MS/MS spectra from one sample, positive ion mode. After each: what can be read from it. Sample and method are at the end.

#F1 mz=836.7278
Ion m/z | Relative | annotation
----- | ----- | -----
57.0703 | 73 | C4H9+
67.0545 | 51 | C5H7+
69.0701 | 49 | C5H9+
71.0857 | 88 | C5H11+
81.0699 | 79 | C6H9+
83.0856 | 50 | C6H11+
85.1011 | 35 | C6H13+
95.0854 | 100 | C7H11+
97.1009 | 39 | C7H13+
109.1010 | 46 | C8H13+
123.1169 | 24 | C9H15+
135.1166 | 22 | C10H15+
523.4708 | 55 | C33H63O4+
563.4733 | 23 | 
Annotation: Composition C51H98NO7+; not identified further. Retention time: 768 s.

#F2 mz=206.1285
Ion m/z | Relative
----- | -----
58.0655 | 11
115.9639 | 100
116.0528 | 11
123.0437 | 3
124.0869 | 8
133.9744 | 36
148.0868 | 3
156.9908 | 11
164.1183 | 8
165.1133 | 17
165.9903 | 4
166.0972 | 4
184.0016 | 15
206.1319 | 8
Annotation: Unassigned. Retention time: 773 s.

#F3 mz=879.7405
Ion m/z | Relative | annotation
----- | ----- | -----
55.0548 | 22 | C4H7+
57.0703 | 31 | C4H9+
67.0545 | 62 | C5H7+
69.0701 | 45 | C5H9+
71.0858 | 44 | C5H11+
81.0700 | 72 | C6H9+
83.0856 | 39 | C6H11+
93.0698 | 31 | C7H9+
95.0854 | 100 | C7H11+
97.1011 | 36 | C7H13+
109.1011 | 50 | C8H13+
121.1011 | 27 | C9H13+
123.1165 | 22 | C9H15+
135.1167 | 23 | C10H15+
Annotation: Likely formula C55H100O6 ([M+Na]+, ion C55H100NaO6+). Likely class: Glycerolipids. Retention time: 799 s.

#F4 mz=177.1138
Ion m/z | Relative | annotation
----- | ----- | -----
88.0219 | 4 | 
95.0602 | 8 | C5H7N2+ (C4H6N2 lost)
109.0765 | 3 | C6H9N2+ (C3H4N2 lost)
135.0914 | 12 | C8H11N2+ (CH2N2 lost)
136.0766 | 4 | 
136.0867 | 28 | C7H10N3+ (C2H3N lost)
136.0965 | 4 | 
137.0942 | 9 | C7H11N3+•
137.1060 | 4 | 
149.1073 | 4 | 
150.1023 | 9 | C8H12N3+ (HCN lost)
154.0979 | 3 | 
160.0862 | 3 | C9H10N3+ (NH3 lost)
177.1136 | 100 | precursor
Annotation: Composition C9H13N4+; not identified further. Retention time: 806 s.

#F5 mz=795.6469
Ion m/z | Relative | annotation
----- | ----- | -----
57.0703 | 46 | C4H9+
67.0546 | 44 | C5H7+
69.0701 | 35 | C5H9+
71.0859 | 45 | C5H11+
81.0699 | 73 | C6H9+
83.0856 | 41 | C6H11+
85.1012 | 36 | C6H13+
93.0698 | 29 | C7H9+
95.0855 | 100 | C7H11+
107.0854 | 28 | C8H11+
109.1012 | 50 | C8H13+
121.1014 | 30 | C9H13+
135.1167 | 27 | C10H15+
795.6451 | 56 | precursor
Annotation: Ion formula probably C49H88NaO6+. Retention time: 813 s.

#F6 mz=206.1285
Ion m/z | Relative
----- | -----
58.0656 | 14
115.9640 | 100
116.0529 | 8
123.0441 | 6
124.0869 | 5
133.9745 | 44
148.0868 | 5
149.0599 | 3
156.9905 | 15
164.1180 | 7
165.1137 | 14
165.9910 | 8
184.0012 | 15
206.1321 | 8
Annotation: Unassigned. Retention time: 813 s.

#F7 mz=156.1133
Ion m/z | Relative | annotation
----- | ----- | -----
56.0499 | 74 | C3H6N+
58.0656 | 100 | C3H8N+ (C4H6N2O lost)
59.0608 | 92 | C2H7N2+ (C5H7NO lost)
85.0761 | 58 | C4H9N2+ (C3H5NO lost)
96.0807 | 32 | C6H10N+ (CH4N2O lost)
97.0760 | 85 | C5H9N2+ (C2H5NO lost)
98.0600 | 69 | C5H8NO+ (C2H6N2 lost)
111.0915 | 32 | C6H11N2+ (CH3NO lost)
112.0869 | 62 | C5H10N3+ (C2H4O lost)
113.1072 | 65 | C6H13N2+ (HNCO lost)
114.0664 | 32 | C4H8N3O+ (C3H6 lost)
115.0866 | 45 | C5H11N2O+ (C2H3N lost)
138.0657 | 37 | 
156.1123 | 80 | precursor
Annotation: Ion formula probably C7H14N3O+. Retention time: 829 s.

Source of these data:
Instrument: Q Exactive
Method: C18 RP-UHPLC positive, Q Exactive
Run type: blank
Dataset: cheese cultures - Jan 2018
Tags: cheese, bacteria, fungi, untargeted
Repository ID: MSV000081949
